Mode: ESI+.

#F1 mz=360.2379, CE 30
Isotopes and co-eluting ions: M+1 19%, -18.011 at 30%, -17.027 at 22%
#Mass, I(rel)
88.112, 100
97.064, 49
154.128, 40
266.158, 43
The ion is C18H34NO6+. Estimated probability 0.92. Eluted at 29.3 min.
Assigned peaks: 97.064 C6H9O+; 88.112 C5H14N+

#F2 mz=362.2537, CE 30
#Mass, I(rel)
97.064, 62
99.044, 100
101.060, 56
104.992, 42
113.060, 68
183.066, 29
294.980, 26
The ion is C18H36NO6+. Estimated probability 0.92. Eluted at 30.0 min.
Assigned peaks: 113.060 C6H9O2+; 101.060 C5H9O2+; 99.044 C5H7O2+; 97.064 C6H9O+

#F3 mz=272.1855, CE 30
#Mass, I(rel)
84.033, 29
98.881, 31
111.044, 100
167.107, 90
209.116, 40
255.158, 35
The ion is C14H26NO4+. Estimated probability 0.92. Eluted at 29.1 min.
Assigned peaks: 255.158 C14H23O4+ loss of NH3; 209.116 C12H17O3+ loss of C2H9NO; 167.107 C10H15O2+; 111.044 C6H7O2+

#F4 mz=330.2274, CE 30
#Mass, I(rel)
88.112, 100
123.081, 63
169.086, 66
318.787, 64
The ion is C17H32NO5+. Estimated probability 1.00. Eluted at 28.5 min.
Possible structures for C17H28O5 [M+NH4]+ (probability): Arteether, CCOC1OC2OC3(C)CCC4C(C)CCC(C1C)C24OO3: 0.16; something else: 0.84
Assigned peaks: 169.086 C9H13O3+; 123.081 C8H11O+; 88.112 C5H14N+

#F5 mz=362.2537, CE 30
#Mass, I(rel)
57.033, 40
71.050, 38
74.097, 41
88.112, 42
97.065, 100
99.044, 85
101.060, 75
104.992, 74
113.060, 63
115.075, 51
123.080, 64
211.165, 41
The ion is C18H36NO6+. Estimated probability 0.92. Eluted at 27.4 min.
Assigned peaks: 123.080 C8H11O+; 115.075 C6H11O2+; 113.060 C6H9O2+; 101.060 C5H9O2+; 99.044 C5H7O2+; 97.065 C6H9O+; 88.112 C5H14N+; 74.097 C4H12N+; 71.050 C4H7O+; 57.033 C3H5O+

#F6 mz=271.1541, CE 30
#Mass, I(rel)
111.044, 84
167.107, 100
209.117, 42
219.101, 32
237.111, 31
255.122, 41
The ion is C14H23O5+. This ion alone may not settle the call. Estimated probability 0.94. Eluted at 29.2 min.
Assigned peaks: 255.122 C13H19O5+ loss of CH4; 237.111 C13H17O4+ loss of CH6O; 219.101 C13H15O3+ loss of CH8O2; 209.117 C12H17O3+ loss of C2H6O2; 167.107 C10H15O2+; 111.044 C6H7O2+

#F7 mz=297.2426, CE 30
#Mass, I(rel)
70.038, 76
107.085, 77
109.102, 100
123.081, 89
The ion is C18H33O3+. Estimated probability 0.95. Eluted at 30.0 min.
Possible structures for C18H32O3 [M+H]+ (probability): CCOC(=O)C=C(C)C=CCC(C)CCCC(C)(C)OC: 0.05; CCOC1(C(=O)C2CC(C)(C)OC2(C)C)CCC(C)CC1: 0.05; COC1(C(=O)C2CC(C)(C)OC2(C)C)CCC(C)(C)CC1: 0.03; something else: 0.87
Assigned peaks: 123.081 C8H11O+; 109.102 C8H13+; 107.085 C8H11+

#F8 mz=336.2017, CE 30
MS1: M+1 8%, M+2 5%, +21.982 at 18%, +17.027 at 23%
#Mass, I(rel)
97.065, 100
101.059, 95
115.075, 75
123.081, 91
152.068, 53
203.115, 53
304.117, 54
The ion is C15H30NO7+. Estimated probability 0.92. Eluted at 28.3 min.
Assigned peaks: 123.081 C8H11O+; 115.075 C6H11O2+; 101.059 C5H9O2+; 97.065 C6H9O+

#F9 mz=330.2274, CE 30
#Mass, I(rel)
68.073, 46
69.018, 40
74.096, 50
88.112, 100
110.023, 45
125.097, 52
The ion is C17H32NO5+. Estimated probability 0.99. Eluted at 29.1 min.
Assigned peaks: 110.023 C5H4NO2+; 88.112 C5H14N+; 74.096 C4H12N+

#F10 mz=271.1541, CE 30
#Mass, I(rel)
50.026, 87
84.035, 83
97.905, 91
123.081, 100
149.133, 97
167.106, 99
The ion is C14H23O5+. This ion alone may not settle the call. Estimated probability 0.93. Eluted at 28.1 min.
Assigned peaks: 167.106 C10H15O2+; 149.133 C11H17+; 123.081 C8H11O+

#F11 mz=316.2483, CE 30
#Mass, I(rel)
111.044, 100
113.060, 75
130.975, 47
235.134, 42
The ion is C17H34NO4+. Estimated probability 0.93. Eluted at 27.6 min.
Assigned peaks: 113.060 C6H9O2+; 111.044 C6H7O2+

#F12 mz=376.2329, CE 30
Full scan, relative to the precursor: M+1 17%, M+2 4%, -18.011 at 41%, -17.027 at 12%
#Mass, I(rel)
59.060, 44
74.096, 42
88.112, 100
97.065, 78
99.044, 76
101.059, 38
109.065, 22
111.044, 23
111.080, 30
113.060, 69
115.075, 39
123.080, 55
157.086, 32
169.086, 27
Tentative composition C18H34NO7+. Estimated probability 0.65. Eluted at 29.7 min.
Assigned peaks: 169.086 C9H13O3+; 157.086 C8H13O3+; 123.080 C8H11O+; 115.075 C6H11O2+; 113.060 C6H9O2+; 111.080 C7H11O+; 111.044 C6H7O2+; 109.065 C7H9O+; 101.059 C5H9O2+; 99.044 C5H7O2+; 97.065 C6H9O+

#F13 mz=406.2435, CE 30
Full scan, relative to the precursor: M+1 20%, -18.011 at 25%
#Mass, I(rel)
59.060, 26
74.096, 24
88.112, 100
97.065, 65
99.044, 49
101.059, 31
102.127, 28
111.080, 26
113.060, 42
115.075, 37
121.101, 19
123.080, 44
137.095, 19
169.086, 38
Tentative composition C19H36NO8+. Estimated probability 0.76. Eluted at 29.2 min.
Assigned peaks: 169.086 C9H13O3+; 137.095 C9H13O+; 123.080 C8H11O+; 121.101 C9H13+; 115.075 C6H11O2+; 113.060 C6H9O2+; 111.080 C7H11O+; 101.059 C5H9O2+; 99.044 C5H7O2+; 97.065 C6H9O+

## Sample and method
Species: Caenorhabditis elegans
Mass spectrometer: Thermo Orbitrap ID-X Tribrid
Genotype: wild type
Method: positive mode lipidomics, C18
Medium: NGM plates with OP50, 51 mM NaCl
Material: whole worms (day 1 adults)
Time: day 1 adult
Run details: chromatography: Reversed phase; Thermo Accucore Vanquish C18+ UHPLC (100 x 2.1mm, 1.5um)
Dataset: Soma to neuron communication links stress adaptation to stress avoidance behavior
